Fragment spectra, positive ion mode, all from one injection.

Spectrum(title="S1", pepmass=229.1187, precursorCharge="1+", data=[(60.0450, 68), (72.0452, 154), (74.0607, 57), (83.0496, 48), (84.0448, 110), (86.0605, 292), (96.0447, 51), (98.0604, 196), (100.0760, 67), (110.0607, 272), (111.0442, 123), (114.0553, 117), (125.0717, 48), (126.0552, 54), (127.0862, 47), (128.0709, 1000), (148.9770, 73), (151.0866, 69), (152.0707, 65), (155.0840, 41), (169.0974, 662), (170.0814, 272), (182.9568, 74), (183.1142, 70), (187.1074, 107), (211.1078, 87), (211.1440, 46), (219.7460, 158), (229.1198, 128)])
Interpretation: The ion is C10H17N2O4+. Confidence 1.00. Retention 1.1 min.
Assigned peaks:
- m/z 229.1198 precursor
- m/z 211.1078 C10H15N2O3+ loss of H2O
- m/z 187.1074 C8H15N2O3+ loss of C2H2O
- m/z 183.1142 C9H15N2O2+ loss of CH2O2
- m/z 170.0814 C8H12NO3+ loss of C2H5NO
- m/z 169.0974 C8H13N2O2+ loss of C2H4O2
- m/z 152.0707 C8H10NO2+ loss of C2H7NO2
- m/z 151.0866 C8H11N2O+ loss of C2H6O3
- m/z 128.0709 C6H10NO2+
- m/z 127.0862 C6H11N2O+
- m/z 126.0552 C6H8NO2+
- m/z 125.0717 C6H9N2O+
- m/z 114.0553 C5H8NO2+
- m/z 111.0442 C6H7O2+
- m/z 110.0607 C6H8NO+
- m/z 100.0760 C5H10NO+
- m/z 98.0604 C5H8NO+
- m/z 96.0447 C5H6NO+
- m/z 86.0605 C4H8NO+
- m/z 84.0448 C4H6NO+
- m/z 83.0496 C5H7O+
- m/z 74.0607 C3H8NO+
- m/z 72.0452 C3H6NO+
- m/z 60.0450 C2H6NO+
Candidates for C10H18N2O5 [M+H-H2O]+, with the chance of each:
- CC(=O)NC1C(O)OC(C)C(O)C1NC(C)=O, p=0.07
- 2,4-diacetamido-2,4,6-trideoxy-altrose, CC(=O)NC1C(C)OC(O)C(NC(C)=O)C1O, p=0.05
- something else, p=0.88

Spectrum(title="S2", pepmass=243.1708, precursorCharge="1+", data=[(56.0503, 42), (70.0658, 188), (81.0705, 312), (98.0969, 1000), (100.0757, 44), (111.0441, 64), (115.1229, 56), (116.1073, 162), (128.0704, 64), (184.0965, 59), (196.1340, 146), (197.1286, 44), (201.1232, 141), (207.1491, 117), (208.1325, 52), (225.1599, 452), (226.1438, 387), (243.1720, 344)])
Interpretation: The ion is C12H23N2O3+. Confidence 0.99. Retention 1.1 min.
Assigned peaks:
- m/z 243.1720 precursor
- m/z 226.1438 C12H20NO3+ loss of NH3
- m/z 225.1599 C12H21N2O2+ loss of H2O
- m/z 207.1491 C12H19N2O+ loss of 2 H2O
- m/z 201.1232 C9H17N2O3+ loss of C3H6
- m/z 197.1286 C10H17N2O2+ loss of C2H6O
- m/z 196.1340 C11H18NO2+ loss of CH5NO
- m/z 184.0965 C9H14NO3+ loss of C3H9N
- m/z 128.0704 C6H10NO2+
- m/z 116.1073 C6H14NO+
- m/z 115.1229 C6H15N2+
- m/z 111.0441 C6H7O2+
- m/z 100.0757 C5H10NO+
- m/z 98.0969 C6H12N+
- m/z 81.0705 C6H9+
- m/z 70.0658 C4H8N+
- m/z 56.0503 C3H6N+

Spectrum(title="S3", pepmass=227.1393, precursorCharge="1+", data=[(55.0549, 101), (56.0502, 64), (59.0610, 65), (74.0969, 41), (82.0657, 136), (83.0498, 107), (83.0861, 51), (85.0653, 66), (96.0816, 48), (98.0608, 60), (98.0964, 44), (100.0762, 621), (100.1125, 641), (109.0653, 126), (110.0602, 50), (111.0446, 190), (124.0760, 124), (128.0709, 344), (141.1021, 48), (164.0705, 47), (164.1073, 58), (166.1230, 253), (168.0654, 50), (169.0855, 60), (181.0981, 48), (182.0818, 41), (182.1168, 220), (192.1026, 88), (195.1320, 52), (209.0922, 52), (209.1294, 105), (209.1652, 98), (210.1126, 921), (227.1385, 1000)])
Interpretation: Ion C11H19N2O3+, likely [M+H]+ of C11H18N2O3; structure open. Confidence 0.80. Retention 1.1 min.
Assigned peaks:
- m/z 227.1385 precursor
- m/z 210.1126 C11H16NO3+ loss of NH3
- m/z 209.1294 C11H17N2O2+ loss of H2O
- m/z 192.1026 C11H14NO2+ loss of H2O + NH3
- m/z 182.0818 C9H12NO3+ loss of C2H7N
- m/z 181.0981 C9H13N2O2+ loss of C2H6O
- m/z 169.0855 C9H13O3+ loss of C2H6N2
- m/z 168.0654 C8H10NO3+ loss of C3H9N
- m/z 166.1230 C10H16NO+ loss of CH3NO2
- m/z 164.1073 C10H14NO+ loss of CH5NO2
- m/z 164.0705 C9H10NO2+ loss of C2H9NO
- m/z 141.1021 C7H13N2O+ loss of C4H6O2
- m/z 128.0709 C6H10NO2+ loss of C5H9NO
- m/z 124.0760 C7H10NO+
- m/z 111.0446 C6H7O2+
- m/z 110.0602 C6H8NO+
- m/z 109.0653 C7H9O+
- m/z 100.1125 C6H14N+
- m/z 100.0762 C5H10NO+
- m/z 98.0964 C6H12N+
- m/z 98.0608 C5H8NO+
- m/z 96.0816 C6H10N+
- m/z 85.0653 C5H9O+
- m/z 83.0861 C6H11+
- m/z 83.0498 C5H7O+
- m/z 82.0657 C5H8N+
- m/z 74.0969 C4H12N+
- m/z 59.0610 C2H7N2+
- m/z 56.0502 C3H6N+
- m/z 55.0549 C4H7+

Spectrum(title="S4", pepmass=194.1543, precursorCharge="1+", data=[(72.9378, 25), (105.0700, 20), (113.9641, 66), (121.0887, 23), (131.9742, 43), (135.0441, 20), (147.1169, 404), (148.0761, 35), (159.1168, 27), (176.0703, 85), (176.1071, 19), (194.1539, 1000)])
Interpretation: The ion is C12H20NO+. Confidence 0.91. Retention 1.1 min.
Assigned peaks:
- m/z 194.1539 precursor
- m/z 159.1168 C12H15+ loss of H2O + NH3
- m/z 147.1169 C11H15+ loss of CH5NO
- m/z 105.0700 C8H9+ loss of C4H11NO

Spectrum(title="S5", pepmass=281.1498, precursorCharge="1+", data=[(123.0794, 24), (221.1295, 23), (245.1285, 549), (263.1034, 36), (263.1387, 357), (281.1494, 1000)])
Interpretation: The ion is C14H21N2O4+. Confidence 0.99. Retention 1.1 min.
Assigned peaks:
- m/z 281.1494 precursor
- m/z 245.1285 C14H17N2O2+ loss of 2 H2O
- m/z 221.1295 C12H17N2O2+ loss of C2H4O2
Candidates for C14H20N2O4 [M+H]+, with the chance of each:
- NCCCC(NC(Cc1ccccc1)C(=O)O)C(=O)O, p=0.16
- 2,5-bis(propylamino)terephthalic acid, CCCNc1cc(C(=O)O)c(NCCC)cc1C(=O)O, p=0.09
- something else, p=0.75

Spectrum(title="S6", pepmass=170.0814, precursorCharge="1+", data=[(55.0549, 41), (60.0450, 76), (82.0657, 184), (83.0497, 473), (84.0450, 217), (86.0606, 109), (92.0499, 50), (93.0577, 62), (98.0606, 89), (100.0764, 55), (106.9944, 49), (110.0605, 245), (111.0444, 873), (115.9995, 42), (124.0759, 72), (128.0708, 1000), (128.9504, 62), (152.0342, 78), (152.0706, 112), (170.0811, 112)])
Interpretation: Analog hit: 2-Acetamidophenol | CC(=O)Nc1ccccc1O | [M+H]+ | delta +18.0106 | +H2O. Ion formula C8H12NO3+. The scaffold is a hypothesis. Retention 1.2 min.
Assigned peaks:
- m/z 170.0811 precursor
- m/z 152.0706 C8H10NO2+ loss of H2O
- m/z 128.0708 C6H10NO2+ loss of C2H2O
- m/z 111.0444 C6H7O2+ loss of C2H5NO
- m/z 110.0605 C6H8NO+ loss of C2H4O2
- m/z 100.0764 C5H10NO+ loss of C3H2O2
- m/z 98.0606 C5H8NO+ loss of C3H4O2
- m/z 92.0499 C6H6N+ loss of C2H6O3
- m/z 83.0497 C5H7O+ loss of C3H5NO2
- m/z 82.0657 C5H8N+ loss of C3H4O3

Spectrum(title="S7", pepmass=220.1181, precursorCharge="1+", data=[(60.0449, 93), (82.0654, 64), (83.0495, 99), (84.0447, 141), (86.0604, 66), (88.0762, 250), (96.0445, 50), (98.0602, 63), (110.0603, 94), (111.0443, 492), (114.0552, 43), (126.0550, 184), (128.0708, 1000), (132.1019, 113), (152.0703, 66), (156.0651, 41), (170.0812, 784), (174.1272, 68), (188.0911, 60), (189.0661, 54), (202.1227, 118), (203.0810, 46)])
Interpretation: Ion C9H18NO5+, likely [M+H]+ of C9H17NO5; structure open. Class: Organooxygen compounds. Confidence 0.97. Retention 1.2 min.
Assigned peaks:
- m/z 170.0812 C8H12NO3+ loss of CH6O2
- m/z 156.0651 C7H10NO3+ loss of C2H8O2
- m/z 152.0703 C8H10NO2+ loss of CH8O3
- m/z 132.1019 C6H14NO2+ loss of C3H4O3
- m/z 128.0708 C6H10NO2+ loss of C3H8O3
- m/z 126.0550 C6H8NO2+ loss of C3H10O3
- m/z 114.0552 C5H8NO2+
- m/z 111.0443 C6H7O2+
- m/z 110.0603 C6H8NO+
- m/z 98.0602 C5H8NO+
- m/z 96.0445 C5H6NO+
- m/z 88.0762 C4H10NO+
- m/z 86.0604 C4H8NO+
- m/z 84.0447 C4H6NO+
- m/z 83.0495 C5H7O+
- m/z 82.0654 C5H8N+
- m/z 60.0449 C2H6NO+

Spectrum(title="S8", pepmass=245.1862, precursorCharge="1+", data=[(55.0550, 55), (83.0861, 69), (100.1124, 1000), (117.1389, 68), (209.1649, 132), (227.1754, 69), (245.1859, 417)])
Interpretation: Ion C12H25N2O3+, likely [M+H]+ of C12H24N2O3; structure open. Confidence 0.99. Retention 1.2 min.
Assigned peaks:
- m/z 245.1859 precursor
- m/z 227.1754 C12H23N2O2+ loss of H2O
- m/z 209.1649 C12H21N2O+ loss of 2 H2O
- m/z 117.1389 C6H17N2+
- m/z 100.1124 C6H14N+
- m/z 83.0861 C6H11+
- m/z 55.0550 C4H7+
Candidates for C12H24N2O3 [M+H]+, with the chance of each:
- 6-(6-aminohexylamino)-6-oxohexanoic acid, NCCCCCCNC(=O)CCCCC(=O)O (in silico), p=0.22
- something else, p=0.78

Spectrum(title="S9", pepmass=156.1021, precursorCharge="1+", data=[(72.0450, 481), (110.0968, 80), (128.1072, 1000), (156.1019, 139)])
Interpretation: The ion is C8H14NO2+. Confidence 1.00. Retention 1.2 min.
Assigned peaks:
- m/z 156.1019 precursor
- m/z 128.1072 C7H14NO+ loss of CO
- m/z 110.0968 C7H12N+ loss of CH2O2
- m/z 72.0450 C3H6NO+ loss of C5H8O

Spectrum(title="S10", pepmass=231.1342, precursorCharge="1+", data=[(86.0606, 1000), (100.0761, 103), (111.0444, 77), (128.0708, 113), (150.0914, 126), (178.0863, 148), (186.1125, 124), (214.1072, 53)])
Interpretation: The ion is C10H19N2O4+. Class: Carboxylic acids and derivatives. Confidence 1.00. Retention 1.2 min.
Assigned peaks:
- m/z 214.1072 C10H16NO4+ loss of NH3
- m/z 186.1125 C9H16NO3+ loss of CH3NO
- m/z 178.0863 C10H12NO2+ loss of 2 H2O + NH3
- m/z 150.0914 C9H12NO+ loss of CH7NO3
- m/z 128.0708 C6H10NO2+
- m/z 111.0444 C6H7O2+
- m/z 100.0761 C5H10NO+
- m/z 86.0606 C4H8NO+

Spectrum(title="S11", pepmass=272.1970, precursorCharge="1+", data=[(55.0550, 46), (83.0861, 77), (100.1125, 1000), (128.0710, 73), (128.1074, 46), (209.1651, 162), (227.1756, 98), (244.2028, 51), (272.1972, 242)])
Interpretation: Ion C13H26N3O3+, likely [M+H]+ of C13H25N3O3; structure open. Confidence 0.80. Retention 1.3 min.
Assigned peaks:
- m/z 272.1972 precursor
- m/z 244.2028 C12H26N3O2+ loss of CO
- m/z 227.1756 C12H23N2O2+ loss of CH3NO
- m/z 209.1651 C12H21N2O+ loss of CH5NO2
- m/z 128.1074 C7H14NO+
- m/z 128.0710 C6H10NO2+
- m/z 100.1125 C6H14N+
- m/z 83.0861 C6H11+
- m/z 55.0550 C4H7+

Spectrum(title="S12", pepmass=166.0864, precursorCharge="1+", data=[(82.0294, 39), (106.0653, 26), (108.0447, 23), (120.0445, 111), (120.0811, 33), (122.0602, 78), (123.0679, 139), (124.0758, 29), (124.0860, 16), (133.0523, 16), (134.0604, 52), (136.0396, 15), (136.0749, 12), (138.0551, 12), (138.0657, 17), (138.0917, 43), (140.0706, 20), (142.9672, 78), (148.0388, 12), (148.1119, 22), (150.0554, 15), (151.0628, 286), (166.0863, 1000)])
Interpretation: The ion is C9H12NO2+. Confidence 1.00. Retention 1.3 min.
Assigned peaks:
- m/z 166.0863 precursor
- m/z 151.0628 C8H9NO2+•
- m/z 150.0554 C8H8NO2+ loss of CH4
- m/z 140.0706 C7H10NO2+ loss of C2H2
- m/z 138.0917 C8H12NO+ loss of CO
- m/z 138.0551 C7H8NO2+ loss of C2H4
- m/z 136.0396 C7H6NO2+ loss of C2H6
- m/z 134.0604 C8H8NO+ loss of CH4O
- m/z 124.0758 C7H10NO+ loss of C2H2O
- m/z 123.0679 C7H9NO+•
- m/z 122.0602 C7H8NO+ loss of C2H4O
- m/z 120.0811 C8H10N+ loss of CH2O2
- m/z 120.0445 C7H6NO+ loss of C2H6O
- m/z 108.0447 C6H6NO+ loss of C3H6O
- m/z 106.0653 C7H8N+ loss of C2H4O2
- m/z 82.0294 C4H4NO+ loss of C5H8O

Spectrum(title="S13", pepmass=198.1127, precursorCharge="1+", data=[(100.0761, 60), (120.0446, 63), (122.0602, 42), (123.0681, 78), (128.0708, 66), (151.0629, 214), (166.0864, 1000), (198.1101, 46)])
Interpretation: The ion is C10H16NO3+. Confidence 1.00. Retention 1.3 min.
Assigned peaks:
- m/z 166.0864 C9H12NO2+ loss of CH4O
- m/z 151.0629 C8H9NO2+•
- m/z 128.0708 C6H10NO2+ loss of C4H6O
- m/z 122.0602 C7H8NO+ loss of C3H8O2
- m/z 120.0446 C7H6NO+ loss of C3H10O2
- m/z 100.0761 C5H10NO+ loss of C5H6O2

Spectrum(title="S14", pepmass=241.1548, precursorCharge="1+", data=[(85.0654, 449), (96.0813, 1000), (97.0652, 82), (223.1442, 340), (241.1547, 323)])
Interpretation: The ion is C12H21N2O3+. Confidence 1.00. Retention 1.4 min.
Assigned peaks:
- m/z 241.1547 precursor
- m/z 223.1442 C12H19N2O2+ loss of H2O
- m/z 97.0652 C6H9O+
- m/z 96.0813 C6H10N+
- m/z 85.0654 C5H9O+

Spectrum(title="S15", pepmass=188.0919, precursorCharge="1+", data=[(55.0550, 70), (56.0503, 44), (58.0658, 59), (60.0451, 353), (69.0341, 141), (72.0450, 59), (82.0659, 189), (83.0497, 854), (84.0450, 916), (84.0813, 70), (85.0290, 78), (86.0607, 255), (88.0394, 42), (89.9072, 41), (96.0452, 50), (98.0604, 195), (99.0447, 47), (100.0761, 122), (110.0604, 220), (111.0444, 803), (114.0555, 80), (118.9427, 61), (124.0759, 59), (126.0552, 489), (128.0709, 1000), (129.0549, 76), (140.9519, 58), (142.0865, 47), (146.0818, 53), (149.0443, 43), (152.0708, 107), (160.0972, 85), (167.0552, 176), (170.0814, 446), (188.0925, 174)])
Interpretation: The ion is C8H14NO4+. Class: Organooxygen compounds. Confidence 1.00. Retention 1.4 min.
Assigned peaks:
- m/z 188.0925 precursor
- m/z 170.0814 C8H12NO3+ loss of H2O
- m/z 160.0972 C7H14NO3+ loss of CO
- m/z 152.0708 C8H10NO2+ loss of 2 H2O
- m/z 146.0818 C6H12NO3+ loss of C2H2O
- m/z 142.0865 C7H12NO2+ loss of CH2O2
- m/z 129.0549 C6H9O3+ loss of C2H5NO
- m/z 128.0709 C6H10NO2+ loss of C2H4O2
- m/z 126.0552 C6H8NO2+ loss of C2H6O2
- m/z 124.0759 C7H10NO+ loss of CH2O2 + H2O
- m/z 114.0555 C5H8NO2+ loss of C3H6O2
- m/z 111.0444 C6H7O2+ loss of C2H7NO2
- m/z 110.0604 C6H8NO+ loss of C2H6O3
- m/z 100.0761 C5H10NO+ loss of C3H4O3
- m/z 99.0447 C5H7O2+ loss of C3H7NO2
- m/z 98.0604 C5H8NO+ loss of C3H6O3
- m/z 96.0452 C5H6NO+ loss of C3H8O3
- m/z 88.0394 C3H6NO2+
- m/z 86.0607 C4H8NO+
- m/z 85.0290 C4H5O2+
- m/z 84.0813 C5H10N+
- m/z 84.0450 C4H6NO+
- m/z 83.0497 C5H7O+
- m/z 82.0659 C5H8N+
- m/z 72.0450 C3H6NO+
- m/z 69.0341 C4H5O+
- m/z 60.0451 C2H6NO+
- m/z 58.0658 C3H8N+
- m/z 56.0503 C3H6N+
- m/z 55.0550 C4H7+

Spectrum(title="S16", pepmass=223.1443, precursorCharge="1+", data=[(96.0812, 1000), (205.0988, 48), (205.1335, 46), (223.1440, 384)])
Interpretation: The ion is C12H19N2O2+. Confidence 0.99. Retention 1.4 min.
Assigned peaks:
- m/z 223.1440 precursor
- m/z 205.1335 C12H17N2O+ loss of H2O
- m/z 96.0812 C6H10N+

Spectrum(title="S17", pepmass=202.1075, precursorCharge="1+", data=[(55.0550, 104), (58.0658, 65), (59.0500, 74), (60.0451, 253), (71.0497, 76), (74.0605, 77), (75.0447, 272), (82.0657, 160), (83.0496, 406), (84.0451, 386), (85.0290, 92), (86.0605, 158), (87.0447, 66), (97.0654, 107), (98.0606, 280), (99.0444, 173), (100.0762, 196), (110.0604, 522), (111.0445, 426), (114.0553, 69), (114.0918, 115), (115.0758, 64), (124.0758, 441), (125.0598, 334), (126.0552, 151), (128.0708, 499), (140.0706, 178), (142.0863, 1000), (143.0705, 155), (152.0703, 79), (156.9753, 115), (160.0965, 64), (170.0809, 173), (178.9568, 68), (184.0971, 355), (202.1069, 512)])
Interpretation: The ion is C9H16NO4+. Confidence 1.00. Retention 1.4 min.
Assigned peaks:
- m/z 202.1069 precursor
- m/z 184.0971 C9H14NO3+ loss of H2O
- m/z 170.0809 C8H12NO3+ loss of CH4O
- m/z 160.0965 C7H14NO3+ loss of C2H2O
- m/z 152.0703 C8H10NO2+ loss of CH6O2
- m/z 143.0705 C7H11O3+ loss of C2H5NO
- m/z 142.0863 C7H12NO2+ loss of C2H4O2
- m/z 140.0706 C7H10NO2+ loss of C2H6O2
- m/z 128.0708 C6H10NO2+ loss of C3H6O2
- m/z 126.0552 C6H8NO2+ loss of C3H8O2
- m/z 125.0598 C7H9O2+ loss of C2H7NO2
- m/z 124.0758 C7H10NO+ loss of C2H6O3
- m/z 115.0758 C6H11O2+ loss of C3H5NO2
- m/z 114.0918 C6H12NO+ loss of C3H4O3
- m/z 114.0553 C5H8NO2+ loss of C4H8O2
- m/z 111.0445 C6H7O2+ loss of C3H9NO2
- m/z 110.0604 C6H8NO+ loss of C3H8O3
- m/z 100.0762 C5H10NO+
- m/z 99.0444 C5H7O2+
- m/z 98.0606 C5H8NO+
- m/z 97.0654 C6H9O+
- m/z 87.0447 C4H7O2+
- m/z 86.0605 C4H8NO+
- m/z 85.0290 C4H5O2+
- m/z 84.0451 C4H6NO+
- m/z 83.0496 C5H7O+
- m/z 82.0657 C5H8N+
- m/z 75.0447 C3H7O2+
- m/z 74.0605 C3H8NO+
- m/z 71.0497 C4H7O+
- m/z 60.0451 C2H6NO+
- m/z 59.0500 C3H7O+
- m/z 58.0658 C3H8N+
- m/z 55.0550 C4H7+

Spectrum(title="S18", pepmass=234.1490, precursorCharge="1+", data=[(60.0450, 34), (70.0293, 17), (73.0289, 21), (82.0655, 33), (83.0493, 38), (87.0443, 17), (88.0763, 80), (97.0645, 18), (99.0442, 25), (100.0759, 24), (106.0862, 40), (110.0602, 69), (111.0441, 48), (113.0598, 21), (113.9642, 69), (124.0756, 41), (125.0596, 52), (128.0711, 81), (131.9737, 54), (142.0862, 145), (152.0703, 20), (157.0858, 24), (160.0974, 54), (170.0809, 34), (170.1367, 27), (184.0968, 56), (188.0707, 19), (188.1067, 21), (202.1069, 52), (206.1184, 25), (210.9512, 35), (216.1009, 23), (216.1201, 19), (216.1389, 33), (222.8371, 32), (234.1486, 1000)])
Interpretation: The ion is C14H20NO2+. Confidence 0.98. Retention 1.4 min.
Assigned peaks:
- m/z 234.1486 precursor
- m/z 216.1389 C14H18NO+ loss of H2O
- m/z 206.1184 C12H16NO2+ loss of C2H4
- m/z 188.1067 C12H14NO+ loss of C2H6O
- m/z 152.0703 C8H10NO2+ loss of C6H10
- m/z 142.0862 C7H12NO2+ loss of C7H8
- m/z 128.0711 C6H10NO2+
- m/z 125.0596 C7H9O2+
- m/z 124.0756 C7H10NO+
- m/z 113.0598 C6H9O2+
- m/z 111.0441 C6H7O2+
- m/z 110.0602 C6H8NO+
- m/z 106.0862 C4H12NO2+
- m/z 100.0759 C5H10NO+
- m/z 99.0442 C5H7O2+
- m/z 97.0645 C6H9O+
- m/z 88.0763 C4H10NO+
- m/z 87.0443 C4H7O2+
- m/z 83.0493 C5H7O+
- m/z 82.0655 C5H8N+
- m/z 73.0289 C3H5O2+
- m/z 70.0293 C3H4NO+
- m/z 60.0450 C2H6NO+

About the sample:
Source given for the study: environmental samples
Mass spectrometer: Q Exactive
Study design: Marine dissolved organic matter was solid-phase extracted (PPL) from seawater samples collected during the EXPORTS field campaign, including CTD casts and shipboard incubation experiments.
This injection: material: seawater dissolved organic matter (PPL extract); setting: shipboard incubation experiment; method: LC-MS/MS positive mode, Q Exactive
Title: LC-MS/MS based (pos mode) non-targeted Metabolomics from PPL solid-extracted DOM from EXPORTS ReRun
Tags: dom, EXPORTS, Marine Metabolomics
